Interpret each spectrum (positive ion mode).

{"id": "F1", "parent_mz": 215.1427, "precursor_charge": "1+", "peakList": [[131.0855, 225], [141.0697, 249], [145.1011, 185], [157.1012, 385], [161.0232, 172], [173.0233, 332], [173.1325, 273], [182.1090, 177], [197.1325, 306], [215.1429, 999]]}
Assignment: Ion formula C15H19O+; adduct and structure open. Class: Prenol lipids. Collision energy 27.5.
Peak formulas, by exact mass: 131.0855 C10H11+ loss of C5H8O; 141.0697 C11H9+ loss of C4H10O; 145.1011 C11H13+ loss of C4H6O; 157.1012 C12H13+ loss of C3H6O; 173.1325 C13H17+ loss of C2H2O; 182.1090 C14H14+•; 197.1325 C15H17+ loss of H2O; 215.1429 C15H19O+ (precursor)

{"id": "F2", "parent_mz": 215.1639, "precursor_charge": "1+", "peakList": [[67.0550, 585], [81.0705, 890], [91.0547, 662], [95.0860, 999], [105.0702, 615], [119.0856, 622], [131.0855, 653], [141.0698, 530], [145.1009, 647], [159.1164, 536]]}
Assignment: Ion C12H23O3+, likely [M+H]+ of C12H22O3; structure open. Collision energy 27.5.
Peak formulas, by exact mass: 67.0550 C5H7+ loss of C7H16O3; 81.0705 C6H9+ loss of C6H14O3; 91.0547 C7H7+ loss of C5H16O3; 95.0860 C7H11+ loss of C5H12O3; 105.0702 C8H9+ loss of C4H14O3; 119.0856 C9H11+ loss of C3H12O3; 131.0855 C10H11+ loss of C2H12O3; 145.1009 C11H13+ loss of CH10O3

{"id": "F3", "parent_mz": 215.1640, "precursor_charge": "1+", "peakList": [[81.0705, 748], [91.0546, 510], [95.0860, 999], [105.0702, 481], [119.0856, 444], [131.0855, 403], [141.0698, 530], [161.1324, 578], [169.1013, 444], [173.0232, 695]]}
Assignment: Ion C12H23O3+, likely [M+H]+ of C12H22O3; structure open. Collision energy 27.5.
Peak formulas, by exact mass: 81.0705 C6H9+ loss of C6H14O3; 91.0546 C7H7+ loss of C5H16O3; 95.0860 C7H11+ loss of C5H12O3; 105.0702 C8H9+ loss of C4H14O3; 119.0856 C9H11+ loss of C3H12O3; 131.0855 C10H11+ loss of C2H12O3; 161.1324 C12H17+ loss of 3 H2O

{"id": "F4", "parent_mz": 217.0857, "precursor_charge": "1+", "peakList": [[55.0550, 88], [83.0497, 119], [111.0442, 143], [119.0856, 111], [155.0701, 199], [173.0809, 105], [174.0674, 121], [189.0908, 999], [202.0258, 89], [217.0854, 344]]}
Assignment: Ion formula C13H13O3+; adduct and structure open. Collision energy 27.5.
Peak formulas, by exact mass: 55.0550 C4H7+ loss of C9H6O3; 83.0497 C5H7O+ loss of C8H6O2; 111.0442 C6H7O2+ loss of C7H6O; 119.0856 C9H11+ loss of C4H2O3; 174.0674 C11H10O2+•; 189.0908 C12H13O2+ loss of CO; 217.0854 C13H13O3+ (precursor)

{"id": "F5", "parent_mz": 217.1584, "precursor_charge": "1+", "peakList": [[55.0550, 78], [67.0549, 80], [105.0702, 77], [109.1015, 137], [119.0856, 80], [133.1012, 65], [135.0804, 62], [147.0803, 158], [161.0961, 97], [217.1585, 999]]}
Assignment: Ion formula C15H21O+; adduct and structure open. Collision energy 27.5.
Peak formulas, by exact mass: 55.0550 C4H7+ loss of C11H14O; 67.0549 C5H7+ loss of C10H14O; 105.0702 C8H9+ loss of C7H12O; 109.1015 C8H13+ loss of C7H8O; 119.0856 C9H11+ loss of C6H10O; 133.1012 C10H13+ loss of C5H8O; 135.0804 C9H11O+ loss of C6H10; 147.0803 C10H11O+ loss of C5H10; 161.0961 C11H13O+ loss of C4H8; 217.1585 C15H21O+ (precursor)

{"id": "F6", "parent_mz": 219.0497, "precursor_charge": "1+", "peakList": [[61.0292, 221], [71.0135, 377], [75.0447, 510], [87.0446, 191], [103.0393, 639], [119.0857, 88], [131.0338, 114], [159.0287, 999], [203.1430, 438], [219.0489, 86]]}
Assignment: Ion C8H11O7+, likely [M+H]+ of C8H10O7; structure open. Collision energy 27.5.
Peak formulas, by exact mass: 61.0292 C2H5O2+ loss of C6H6O5; 71.0135 C3H3O2+ loss of C5H8O5; 75.0447 C3H7O2+ loss of C5H4O5; 87.0446 C4H7O2+ loss of C4H4O5; 103.0393 C4H7O3+ loss of C4H4O4; 131.0338 C5H7O4+ loss of C3H4O3; 159.0287 C6H7O5+ loss of C2H4O2; 219.0489 C8H11O7+ (precursor)

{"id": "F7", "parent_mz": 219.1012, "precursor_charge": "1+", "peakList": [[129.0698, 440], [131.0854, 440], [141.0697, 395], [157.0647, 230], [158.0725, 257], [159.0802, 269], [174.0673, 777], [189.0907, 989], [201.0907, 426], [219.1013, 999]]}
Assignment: Ion formula C13H15O3+; adduct and structure open. Collision energy 27.5.
Peak formulas, by exact mass: 129.0698 C10H9+ loss of C3H6O3; 131.0854 C10H11+ loss of C3H4O3; 141.0697 C11H9+ loss of C2H6O3; 157.0647 C11H9O+ loss of C2H6O2; 158.0725 C11H10O+•; 159.0802 C11H11O+ loss of C2H4O2; 174.0673 C11H10O2+•; 189.0907 C12H13O2+ loss of CH2O; 201.0907 C13H13O2+ loss of H2O; 219.1013 C13H15O3+ (precursor)

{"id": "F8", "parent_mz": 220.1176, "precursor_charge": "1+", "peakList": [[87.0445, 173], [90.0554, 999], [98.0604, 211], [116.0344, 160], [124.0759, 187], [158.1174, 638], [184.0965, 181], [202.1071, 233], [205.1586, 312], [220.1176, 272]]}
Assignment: Ion C9H18NO5+, likely [M+H]+ of C9H17NO5; structure open. Collision energy 27.5.
Peak formulas, by exact mass: 87.0445 C4H7O2+ loss of C5H11NO3; 90.0554 C3H8NO2+ loss of C6H10O3; 98.0604 C5H8NO+ loss of C4H10O4; 116.0344 C4H6NO3+ loss of C5H12O2; 124.0759 C7H10NO+ loss of C2H8O4; 158.1174 C8H16NO2+ loss of CH2O3; 184.0965 C9H14NO3+ loss of 2 H2O; 202.1071 C9H16NO4+ loss of H2O; 220.1176 C9H18NO5+ (precursor)
Chance of each structure for C9H17NO5 [M+H]+: pantothenic acid, CC(C)(CO)C(O)C(=O)NCCC(=O)O: 0.26; none of these: 0.74

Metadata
Organism listed for the study: Catalpa ovata
Instrument: Q Exactive
Data set: Reference metabolome of Catalpa ovata, several tissues, redundant spectra removed
